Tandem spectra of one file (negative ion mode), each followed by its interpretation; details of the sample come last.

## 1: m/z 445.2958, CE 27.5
445.296 100 C27H41O5- (precursor)
428.288 1
427.285 8 C27H39O4- (loss of H2O)
399.290 3 C26H39O3- (loss of CH2O2)
383.296 5 C26H39O2- (loss of CH2O3)
381.280 1 C26H37O2- (loss of CH2O2 + H2O)
365.285 2 C26H37O- (loss of CH4O4)
70.041 1
60.993 1 CHO3-
59.014 2 C2H3O2-
Call: Composition C27H41O5-; not identified further. Estimated probability 0.99.

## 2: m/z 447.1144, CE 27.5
447.113 100 C18H23O13- (precursor)
327.093 14 C11H19O11- (loss of C7H4O2)
239.056 22 C11H11O6-
179.035 36 C9H7O4-
137.025 58 C7H5O3-
105.019 32 C3H5O4-
93.035 23 C6H5O-
87.009 15 C3H3O3-
71.014 11 C3H3O2-
59.014 12 C2H3O2-
Call: C18H23O13-; most likely C18H24O13 as [M-H]-. No structure assigned. Estimated probability 0.95.

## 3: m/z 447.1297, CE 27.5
301.036 3
135.045 9 C8H7O2-
121.030 65 C7H5O2-
61.988 4
59.014 100 C2H3O2-
Call: Formula only (level 4): C22H24O10, [M-H]-.
